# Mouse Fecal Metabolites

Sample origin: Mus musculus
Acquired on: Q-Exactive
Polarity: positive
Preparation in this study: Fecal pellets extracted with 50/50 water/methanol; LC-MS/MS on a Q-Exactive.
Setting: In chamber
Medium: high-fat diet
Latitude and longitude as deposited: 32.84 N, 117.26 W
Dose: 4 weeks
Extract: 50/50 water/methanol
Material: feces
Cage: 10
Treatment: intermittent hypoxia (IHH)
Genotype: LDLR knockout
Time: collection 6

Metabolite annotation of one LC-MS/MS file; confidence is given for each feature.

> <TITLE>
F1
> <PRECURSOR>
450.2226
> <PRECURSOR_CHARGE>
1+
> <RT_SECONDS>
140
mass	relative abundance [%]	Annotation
70.0654	44	C4H8N+
72.0810	35	C4H10N+
84.0444	11	C4H6NO+
84.0809	14	C5H10N+
86.0964	100	C5H12N+
110.0713	14	C5H8N3+
116.0709	9	C5H10NO2+
120.0809	37	C8H10N+
129.1025	17	C6H13N2O+
136.0759	21	C8H10NO+
164.1070	14	C10H14NO+
173.1309	9
200.1313	11
396.1917	17
Interpretation: Composition C20H33N3NaO7+; not identified further. Another ion of the same compound would help confirm this.

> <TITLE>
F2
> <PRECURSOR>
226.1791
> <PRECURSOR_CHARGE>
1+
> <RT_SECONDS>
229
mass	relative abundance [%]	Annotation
69.0707	23	C5H9+
81.0700	41	C6H9+
83.0864	32	C6H11+
93.0708	29	C7H9+
95.0855	37	C7H11+
97.1011	24	C7H13+
107.0504	17	C7H7O+
107.0866	30	C8H11+
121.1013	35	C9H13+
145.1033	22
163.1482	30	C12H19+ (CH5NO2 lost)
180.1747	52	C12H22N+ (CH2O2 lost)
204.0906	33
226.1803	100	precursor
Interpretation: Composition C13H24NO2+; not identified further.
Candidates, with the chance of each: 13-amino-13-oxotridecanoic acid, NC(=O)CCCCCCCCCCCC(=O)O as [M+H-H2O]+ (in silico), p=0.08 | 12-cyanododecanoic acid, N#CCCCCCCCCCCCC(=O)O as [M+H]+, p=0.03 | none of these, p=0.89

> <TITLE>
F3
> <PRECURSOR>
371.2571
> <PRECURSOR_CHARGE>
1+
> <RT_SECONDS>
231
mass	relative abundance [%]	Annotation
95.0853	23	C7H11+
107.0854	47	C8H11+
119.0854	30	C9H11+
121.1011	20	C9H13+
133.1011	31	C10H13+
145.1010	25	C11H13+
147.1167	33	C11H15+
159.1165	32	C12H15+
161.1321	22	C12H17+
211.1479	25	C16H19+
213.1635	24	C16H21+
247.1685	37	C16H23O2+
261.1840	39	C17H25O2+
355.2625	100
Interpretation: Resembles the [M+H-2H2O]+ spectrum of 1,3,12-Trihydroxycholan-24-oic acid (CC(CCC(=O)O)C1CCC2C3CCC4CC(O)CC(O)C4(C)C3CC(O)C12C, m/z 373.2737); the precursor differs by -H2. Ion formula C24H35O3+. The scaffold is a hypothesis.

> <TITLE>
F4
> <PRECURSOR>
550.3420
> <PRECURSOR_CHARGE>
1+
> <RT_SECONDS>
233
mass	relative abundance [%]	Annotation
81.0699	14	C6H9+
109.1012	21	C8H13+
144.1018	15
145.1011	15	C11H13+
159.1166	17	C12H15+
184.0733	13
213.1638	13	C16H21+
255.2100	14	C19H27+
381.3148	97
382.3181	32
399.3254	100	C24H47O2S+
400.3291	30
417.3359	64	C24H49O3S+
418.3393	21
Interpretation: Ion C27H52NO8S+, likely [M+NH4]+ of C27H48O8S; structure open. Likely class: Steroids and steroid derivatives.
Candidates for C27H48O8S [M+NH4]+, with the chance of each: CC(CCCC(C)(O)COS(=O)(=O)O)C1CCC2C3C(O)CC4CC(O)CCC4(C)C3CC(O)C12C, p=0.14 | 5b-Cyprinol sulfate, CC(CCCC(CO)COS(=O)(=O)O)C1CCC2C3C(O)CC4CC(O)CCC4(C)C3CC(O)C12C, p=0.06 | CC(CO)C(CCC(C)C1CCC2C3C(O)CC4CC(O)CCC4(C)C3CC(O)C12C)OS(=O)(=O)O (in silico), p=0.03 | none of these, p=0.77

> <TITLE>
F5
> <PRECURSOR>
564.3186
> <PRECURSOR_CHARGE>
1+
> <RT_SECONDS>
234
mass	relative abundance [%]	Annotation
81.0699	7	C6H9+
95.0853	9	C7H11+
107.0855	6	C8H11+
145.1013	8	C11H13+
159.1188	12	C9H19S+
213.1639	8	C16H21+
227.1828	7	C14H27S+
241.1949	6	C18H25+
255.2107	6	C19H27+
395.2944	9	C24H43O2S+
413.3047	100	C24H45O3S+
414.3083	34
431.3151	54	C24H47O4S+
432.3189	18
Interpretation: Ion C27H50NO9S+, likely [M+NH4]+ of C27H46O9S; structure open. Likely class: Steroids and steroid derivatives.

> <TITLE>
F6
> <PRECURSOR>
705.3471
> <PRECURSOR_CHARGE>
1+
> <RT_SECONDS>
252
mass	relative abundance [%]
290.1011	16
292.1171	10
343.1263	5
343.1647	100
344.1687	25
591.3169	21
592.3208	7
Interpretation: No annotation.

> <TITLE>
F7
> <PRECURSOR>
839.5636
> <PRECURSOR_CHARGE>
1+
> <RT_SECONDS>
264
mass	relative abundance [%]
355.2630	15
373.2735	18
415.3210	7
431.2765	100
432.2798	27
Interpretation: Composition C48H80NaO10+; not identified further.

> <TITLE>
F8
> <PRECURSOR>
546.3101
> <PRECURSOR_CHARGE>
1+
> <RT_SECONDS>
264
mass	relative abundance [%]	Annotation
97.1010	4	C7H13+
145.1011	6	C11H13+
269.1889	7	C19H25O+
377.2829	5
395.2941	42
396.2974	14
413.3046	100	C24H45O3S+
414.3079	33
415.3182	14
466.3524	31	C27H48NO5+ (SO3 lost)
467.3557	11
Interpretation: Composition C27H48NO8S+; not identified further.

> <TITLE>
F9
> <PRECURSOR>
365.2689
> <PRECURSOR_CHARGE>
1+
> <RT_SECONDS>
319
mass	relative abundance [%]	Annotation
57.0703	5	C4H9+
69.0700	6	C5H9+
81.0699	11	C6H9+
93.0698	5	C7H9+
95.0854	10	C7H11+
107.0856	6	C8H11+
109.1012	10	C8H13+
121.1013	5	C9H13+
135.1169	7	C10H15+
145.1012	5	C11H13+
305.2464	7
347.2576	28	C22H35O3+ (H2O lost)
348.2604	8
365.2686	100	precursor
Interpretation: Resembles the [M+H]+ spectrum of FA 20:4;O (m/z 321.2424); the precursor differs by +C2H4O. That gives C22H36O4 ([M+H]+). The formula is firmer than the structure.

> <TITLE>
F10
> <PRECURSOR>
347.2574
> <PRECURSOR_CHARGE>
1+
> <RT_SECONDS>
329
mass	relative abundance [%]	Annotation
57.0339	48	C3H5O+
67.0545	61	C5H7+
69.0337	48	C4H5O+
81.0699	100	C6H9+
93.0698	73	C7H9+
95.0855	72	C7H11+
107.0854	60	C8H11+
119.0855	51	C9H11+
121.1012	62	C9H13+
131.0857	65	C10H11+
133.1013	60	C10H13+
135.1169	46	C10H15+
145.1012	62	C11H13+
147.1169	47	C11H15+
Interpretation: Composition C22H35O3+; not identified further.

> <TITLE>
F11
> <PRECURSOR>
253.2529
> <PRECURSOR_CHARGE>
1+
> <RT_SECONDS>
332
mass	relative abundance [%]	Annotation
55.0547	25	C4H7+
57.0703	100	C4H9+
67.0546	35	C5H7+
69.0701	58	C5H9+
71.0857	93	C5H11+
81.0699	84	C6H9+
83.0855	50	C6H11+
95.0855	64	C7H11+
97.1012	45	C7H13+
109.1012	45	C8H13+
111.1168	22	C8H15+
123.1183	42
141.1293	54
253.2520	25	precursor
Interpretation: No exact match. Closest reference: FA 18:1 ([M+H]+ 283.2632), shifted by -30.0106 (-CH2O). So [M+H]+ of C17H32O. The formula is firmer than the structure.

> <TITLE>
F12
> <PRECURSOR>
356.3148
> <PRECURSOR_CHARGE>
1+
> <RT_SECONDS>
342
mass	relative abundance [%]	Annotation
69.0701	33	C5H9+
72.0809	100	C4H10N+
81.0699	51	C6H9+
83.0855	42	C6H11+
86.0964	53	C5H12N+
95.0854	56	C7H11+
97.1011	33	C7H13+
109.1011	41	C8H13+
118.0862	65	C5H12NO2+
121.1012	36	C9H13+
132.1019	33	C6H14NO2+
135.1168	45	C10H15+
149.1324	32	C11H17+
338.3408	48
Interpretation: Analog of Leu-C16:0 (CCCCCCCCCCCCCCCC(=O)NC(CC(C)C)C(=O)O); mass difference -14.0157, -CH2. That gives C21H41NO3 ([M+H]+). Treat the relationship as a lead only.

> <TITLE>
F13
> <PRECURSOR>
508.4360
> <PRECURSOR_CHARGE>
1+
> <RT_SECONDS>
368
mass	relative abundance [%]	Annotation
57.0703	25	C4H9+
71.0857	27	C5H11+
83.0864	13	C6H11+
85.1013	19	C6H13+
95.0864	13	C7H11+
127.0770	66
139.0754	70	C8H11O2+
177.0910	20	C11H13O2+
347.3298	25	C24H43O+
417.3804	12
445.3669	42	C29H49O3+ (C2H9NO lost)
446.3789	13
463.3777	100	C29H51O4+ (C2H7N lost)
464.3802	48
Interpretation: Composition C31H58NO4+; not identified further.
